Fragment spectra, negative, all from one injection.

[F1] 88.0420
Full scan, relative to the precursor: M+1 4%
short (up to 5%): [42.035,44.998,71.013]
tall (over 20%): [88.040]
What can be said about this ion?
Fragment formulas: 71.013 C3H3O2-, 44.998 CHO2-, 42.035 C2H4N-. Ion formula C3H6NO2-; adduct and structure open. RT = 480 s Energy setting: 35.

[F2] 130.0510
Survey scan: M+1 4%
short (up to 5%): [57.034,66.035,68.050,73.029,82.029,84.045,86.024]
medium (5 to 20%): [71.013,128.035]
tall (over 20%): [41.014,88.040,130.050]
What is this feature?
Ion formula C5H8NO3-; adduct and structure open. Class: Carboxylic acids and derivatives. RT = 481 s Energy setting: 35.

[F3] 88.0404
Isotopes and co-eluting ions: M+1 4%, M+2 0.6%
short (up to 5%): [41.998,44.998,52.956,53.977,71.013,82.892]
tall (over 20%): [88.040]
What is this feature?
Peaks explained: 71.013 C3H3O2-, 44.998 CHO2-, 41.998 CNO-. Ion formula C3H6NO2-; adduct and structure open. Class: Carboxylic acids and derivatives. RT = 481 s Energy setting: 35.

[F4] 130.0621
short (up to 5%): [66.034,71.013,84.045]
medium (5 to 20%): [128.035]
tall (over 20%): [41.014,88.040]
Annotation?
Ion formula C4H8N3O2-; adduct and structure open. Class: Carboxylic acids and derivatives. RT = 482 s Energy setting: 35.

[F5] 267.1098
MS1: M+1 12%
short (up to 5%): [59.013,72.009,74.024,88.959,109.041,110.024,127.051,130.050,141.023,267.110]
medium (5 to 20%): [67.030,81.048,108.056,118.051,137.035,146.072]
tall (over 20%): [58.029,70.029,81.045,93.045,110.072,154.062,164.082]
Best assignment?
Fragment formulas: 154.062 C6H8N3O2-, 93.045 C5H5N2-, 58.029 C2H4NO-. C11H16N4O4, seen as [M-H]-. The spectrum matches N-Acetyl-L-carnosine, CC(=O)NCCC(=O)NC(Cc1cnc[nH]1)C(=O)O (MSI level 2). Compound class: Peptidomimetics. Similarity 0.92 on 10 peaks. RT = 491 s Energy setting: 35.

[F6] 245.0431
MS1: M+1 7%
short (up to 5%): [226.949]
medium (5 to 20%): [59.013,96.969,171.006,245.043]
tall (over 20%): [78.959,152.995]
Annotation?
Assigned ions: 171.006 C3H8O6P-, 152.995 C3H6O5P-, 78.959 O3P-. Ion formula C6H14O8P-; adduct and structure open. RT = 498 s Energy setting: 35.

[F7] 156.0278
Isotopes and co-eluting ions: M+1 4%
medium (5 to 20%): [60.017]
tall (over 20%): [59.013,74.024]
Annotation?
Ion formula C4H7NNaO4-; adduct and structure open. This ion alone may not settle the call. RT = 498 s Energy setting: 35.

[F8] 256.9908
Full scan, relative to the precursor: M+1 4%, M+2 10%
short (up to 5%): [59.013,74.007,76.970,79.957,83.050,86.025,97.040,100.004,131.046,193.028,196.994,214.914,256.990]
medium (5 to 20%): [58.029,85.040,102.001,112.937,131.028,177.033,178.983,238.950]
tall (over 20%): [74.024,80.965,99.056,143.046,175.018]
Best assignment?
Fragments: 175.018 C5H7N2O3S-, 143.046 C5H7N2O3-, 112.937 HO3S2-, 99.056 C4H7N2O-, 80.965 HO3S-, 74.024 C2H4NO2-. Ion formula C5H9N2O6S2-; adduct and structure open. Class: Carboxylic acids and derivatives. RT = 499 s Energy setting: 35.

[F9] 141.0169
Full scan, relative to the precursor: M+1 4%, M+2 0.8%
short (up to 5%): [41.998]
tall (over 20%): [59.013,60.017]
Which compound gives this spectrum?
No annotation. RT = 502 s Energy setting: 35.

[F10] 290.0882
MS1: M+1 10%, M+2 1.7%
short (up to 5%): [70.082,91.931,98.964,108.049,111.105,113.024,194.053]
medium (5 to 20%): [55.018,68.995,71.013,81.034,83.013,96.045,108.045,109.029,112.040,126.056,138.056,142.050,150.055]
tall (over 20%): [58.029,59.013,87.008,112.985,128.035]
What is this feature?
Assigned ions: 128.035 C5H6NO3-, 87.008 C3H3O3-, 59.013 C2H3O2-, 58.029 C2H4NO-. C11H16NO8-; most likely C11H17NO8 as [M-H]-. No structure assigned. RT = 503 s Energy setting: 35.
Structure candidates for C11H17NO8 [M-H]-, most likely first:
0.21 5-N-Acetyl-2-deoxy-2,3-didehydro-neuraminic acid, CC(=O)NC1C(O)C=C(C(=O)O)OC1C(O)C(O)CO
0.04 C=C(OC1C(O)C(CO)OC(O)C1NC(C)=O)C(=O)O
0.04 CC(=O)NC1C2CC(O)(OC1C(O)C(O)CO)C(=O)O2
0.71 not listed

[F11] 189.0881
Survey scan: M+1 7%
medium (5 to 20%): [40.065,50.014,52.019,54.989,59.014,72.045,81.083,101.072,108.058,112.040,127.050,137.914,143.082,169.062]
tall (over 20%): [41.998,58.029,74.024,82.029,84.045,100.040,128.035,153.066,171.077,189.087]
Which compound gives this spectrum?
Main product ions: 171.077 C7H11N2O3-, 153.066 C7H9N2O2-, 84.045 C4H6NO-, 82.029 C4H4NO-, 74.024 C2H4NO2-, 41.998 CNO-. Ion formula C7H13N2O4-; adduct and structure open. Class: Carboxylic acids and derivatives. RT = 505 s Energy setting: 35.

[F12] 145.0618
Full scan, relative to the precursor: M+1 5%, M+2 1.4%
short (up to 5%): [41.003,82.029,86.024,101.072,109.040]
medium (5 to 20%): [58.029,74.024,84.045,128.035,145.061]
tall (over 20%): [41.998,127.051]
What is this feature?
Losses: H2O (water) to 127.051. Glutamine, C5H10N2O3, [M-H]-, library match (level 2). SMILES N=C(O)CCC(N)C(=O)O. Class: Organic acids and derivatives > Carboxylic acids and derivatives. RT = 507 s Energy setting: 35.

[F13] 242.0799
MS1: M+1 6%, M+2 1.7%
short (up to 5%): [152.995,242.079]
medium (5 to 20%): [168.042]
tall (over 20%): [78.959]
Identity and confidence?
Assigned ions: 168.042 C4H11NO4P-, 152.995 C3H6O5P-, 78.959 O3P-. Ion formula C7H17NO6P-; adduct and structure open. RT = 508 s Energy setting: 35.

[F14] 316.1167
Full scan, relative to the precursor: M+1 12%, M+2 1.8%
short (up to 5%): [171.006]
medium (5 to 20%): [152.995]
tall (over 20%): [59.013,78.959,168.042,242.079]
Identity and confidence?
Assigned ions: 242.079 C7H17NO6P-, 78.959 O3P-, 59.013 C2H3O2-. Ion formula C10H23NO8P-; adduct and structure open. Class: Glycerophospholipids. RT = 508 s Energy setting: 35.

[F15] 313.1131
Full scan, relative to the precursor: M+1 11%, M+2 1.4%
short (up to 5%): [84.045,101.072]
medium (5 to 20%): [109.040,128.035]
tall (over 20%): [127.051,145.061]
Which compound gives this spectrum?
Ion formula C10H18N4NaO6-; adduct and structure open. This ion alone may not settle the call. RT = 508 s Energy setting: 35.

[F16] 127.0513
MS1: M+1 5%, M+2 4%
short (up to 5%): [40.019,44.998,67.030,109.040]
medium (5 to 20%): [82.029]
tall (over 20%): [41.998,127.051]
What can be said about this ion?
Ion formula C5H7N2O2-; adduct and structure open. RT = 509 s Energy setting: 35.

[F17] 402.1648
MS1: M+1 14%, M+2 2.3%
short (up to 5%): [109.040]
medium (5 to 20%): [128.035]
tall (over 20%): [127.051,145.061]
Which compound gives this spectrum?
Assigned ions: 145.061 C5H9N2O3-, 128.035 C5H6NO3-, 127.051 C5H7N2O2-. C18H23F3N3O4- fits the precursor and fragments; [M-H]- of C18H24F3N3O4. Structure not assigned. RT = 509 s Energy setting: 35.

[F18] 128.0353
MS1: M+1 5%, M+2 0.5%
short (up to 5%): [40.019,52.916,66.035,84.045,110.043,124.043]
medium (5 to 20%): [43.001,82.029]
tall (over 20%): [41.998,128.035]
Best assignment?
Fragment formulas: 84.045 C4H6NO-, 82.029 C4H4NO-, 41.998 CNO-. Ion formula C5H6NO3-; adduct and structure open. Class: Carboxylic acids and derivatives. RT = 509 s Energy setting: 35.

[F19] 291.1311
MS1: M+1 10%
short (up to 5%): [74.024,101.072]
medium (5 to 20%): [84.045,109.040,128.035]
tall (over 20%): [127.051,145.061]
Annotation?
Main product ions: 145.061 C5H9N2O3-, 128.035 C5H6NO3-, 127.051 C5H7N2O2-, 109.040 C5H5N2O-. Ion formula C10H19N4O6-; adduct and structure open. Class: Carboxylic acids and derivatives. RT = 510 s Energy setting: 35.

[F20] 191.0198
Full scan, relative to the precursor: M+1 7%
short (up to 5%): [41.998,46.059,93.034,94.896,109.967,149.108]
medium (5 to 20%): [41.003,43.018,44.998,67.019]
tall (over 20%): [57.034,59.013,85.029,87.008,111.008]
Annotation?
Assigned ions: 111.008 C5H3O3-, 87.008 C3H3O3-, 85.029 C4H5O2-, 59.013 C2H3O2-, 57.034 C3H5O-, 43.018 C2H3O-. C6H8O7, seen as [M-H]-. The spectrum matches Citric acid, O=C(O)CC(O)(CC(=O)O)C(=O)O (MSI level 2). Belongs to Carboxylic acids and derivatives. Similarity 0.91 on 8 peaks. RT = 510 s Energy setting: 35.

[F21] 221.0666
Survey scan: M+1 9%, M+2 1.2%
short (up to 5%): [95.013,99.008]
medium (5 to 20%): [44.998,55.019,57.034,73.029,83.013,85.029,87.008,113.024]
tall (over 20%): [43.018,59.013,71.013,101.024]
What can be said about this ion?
Fragment formulas: 71.013 C3H3O2-, 59.013 C2H3O2-, 43.018 C2H3O-. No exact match. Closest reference: 2,3,4,5-tetrahydroxy-6-oxohexanoic acid, O=CC(O)C(O)C(O)C(O)C(=O)O ([M-H]- 193.0354), shifted by +28.0313 (+C2H4). So [M-H]- of C8H14O7. RT = 519 s Energy setting: 35.

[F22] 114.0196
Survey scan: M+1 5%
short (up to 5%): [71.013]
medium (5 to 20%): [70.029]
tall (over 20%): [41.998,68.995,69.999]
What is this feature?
Peaks explained: 71.013 C3H3O2-, 70.029 C3H4NO-, 41.998 CNO-. C4H4NO3-; most likely C4H5NO3 as [M-H]-. No structure assigned. RT = 519 s Energy setting: 35.
Structure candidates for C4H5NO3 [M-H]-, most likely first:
0.15 4-oxoazetidine-2-carboxylic acid, O=C1CC(C(=O)O)N1
0.85 not listed

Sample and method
Species: Homo sapiens
MS platform: Thermo Orbitrap Fusion Lumos Tribrid
Treatment: CD19 CAR T cell therapy
Method: HILIC negative
Clinical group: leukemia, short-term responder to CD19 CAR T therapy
Time: day 28 after CAR T infusion
Material: bone marrow serum
Sample: sample source: Bone marrow serum
Study: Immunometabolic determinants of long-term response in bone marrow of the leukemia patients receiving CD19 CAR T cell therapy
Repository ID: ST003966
